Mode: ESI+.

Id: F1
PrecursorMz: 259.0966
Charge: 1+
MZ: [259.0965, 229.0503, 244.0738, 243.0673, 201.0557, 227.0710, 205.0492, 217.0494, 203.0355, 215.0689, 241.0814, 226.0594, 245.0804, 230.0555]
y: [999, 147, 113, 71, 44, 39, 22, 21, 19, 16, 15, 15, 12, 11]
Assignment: Composition C15H15O4+; not identified further. Likely class: Coumarins and derivatives. RT = 5.1 min.
Peaks: 201.0557 = C12H9O3+ (C3H6O lost); 203.0355 = C11H7O4+ (C4H8 lost); 205.0492 = C11H9O4+ (C4H6 lost); 215.0689 = C13H11O3+ (C2H4O lost); 217.0494 = C12H9O4+ (C3H6 lost); 227.0710 = C14H11O3+ (CH4O lost); 229.0503 = C13H9O4+ (C2H6 lost); 243.0673 = C14H11O4+ (CH4 lost); 245.0804 = C14H13O4+ (CH2 lost); 259.0965 = precursor

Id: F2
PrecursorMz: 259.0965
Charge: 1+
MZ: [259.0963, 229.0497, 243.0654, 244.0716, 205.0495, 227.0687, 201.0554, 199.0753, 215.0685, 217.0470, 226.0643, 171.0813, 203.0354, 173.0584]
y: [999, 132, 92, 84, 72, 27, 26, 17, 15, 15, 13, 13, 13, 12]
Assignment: Composition C15H15O4+; not identified further. Likely class: Coumarins and derivatives. RT = 5.1 min.
Peaks: 171.0813 = C12H11O+ (C3H4O3 lost); 173.0584 = C11H9O2+ (C4H6O2 lost); 199.0753 = C13H11O2+ (C2H4O2 lost); 201.0554 = C12H9O3+ (C3H6O lost); 203.0354 = C11H7O4+ (C4H8 lost); 205.0495 = C11H9O4+ (C4H6 lost); 215.0685 = C13H11O3+ (C2H4O lost); 227.0687 = C14H11O3+ (CH4O lost); 229.0497 = C13H9O4+ (C2H6 lost); 243.0654 = C14H11O4+ (CH4 lost); 259.0963 = precursor

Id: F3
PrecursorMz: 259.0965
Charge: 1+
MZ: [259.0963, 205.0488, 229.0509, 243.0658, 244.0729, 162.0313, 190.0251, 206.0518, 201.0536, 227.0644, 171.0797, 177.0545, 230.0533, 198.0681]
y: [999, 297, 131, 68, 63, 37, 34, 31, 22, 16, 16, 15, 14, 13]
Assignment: Composition C15H15O4+; not identified further. RT = 5.1 min.
Peaks: 171.0797 = C12H11O+ (C3H4O3 lost); 177.0545 = C10H9O3+ (C5H6O lost); 201.0536 = C12H9O3+ (C3H6O lost); 205.0488 = C11H9O4+ (C4H6 lost); 229.0509 = C13H9O4+ (C2H6 lost); 243.0658 = C14H11O4+ (CH4 lost); 259.0963 = precursor

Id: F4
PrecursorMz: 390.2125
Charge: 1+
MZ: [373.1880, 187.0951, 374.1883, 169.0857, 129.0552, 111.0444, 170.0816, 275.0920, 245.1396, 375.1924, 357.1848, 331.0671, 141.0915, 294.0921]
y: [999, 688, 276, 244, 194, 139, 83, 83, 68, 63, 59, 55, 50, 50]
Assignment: Composition C18H32NO8+; not identified further. RT = 5.3 min.
Peaks: 111.0444 = C6H7O2+; 129.0552 = C6H9O3+; 141.0915 = C8H13O2+; 169.0857 = C9H13O3+; 170.0816 = C8H12NO3+; 187.0951 = C9H15O4+; 245.1396 = C12H21O5+; 373.1880 = C18H29O8+ (NH3 lost)

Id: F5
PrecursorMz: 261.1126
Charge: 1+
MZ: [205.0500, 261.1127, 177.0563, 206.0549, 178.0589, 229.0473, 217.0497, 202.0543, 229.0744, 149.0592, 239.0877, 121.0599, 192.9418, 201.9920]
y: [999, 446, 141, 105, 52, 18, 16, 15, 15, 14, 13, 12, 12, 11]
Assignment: Ion C15H17O4+, likely [M+H]+ of C15H16O4; structure open. Likely class: Coumarins and derivatives. RT = 5.3 min.
Peaks: 177.0563 = C10H9O3+ (C5H8O lost); 205.0500 = C11H9O4+ (C4H8 lost); 261.1127 = precursor

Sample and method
Organism: Citrus sinensis
Acquired on: maXis 4G
Preparation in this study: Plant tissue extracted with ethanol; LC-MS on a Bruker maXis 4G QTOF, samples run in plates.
Sample: hlb disease rating: 1; genotype: rootstock: Swingle; strain: Hamlin; health: Survivor; material: Roots
Title: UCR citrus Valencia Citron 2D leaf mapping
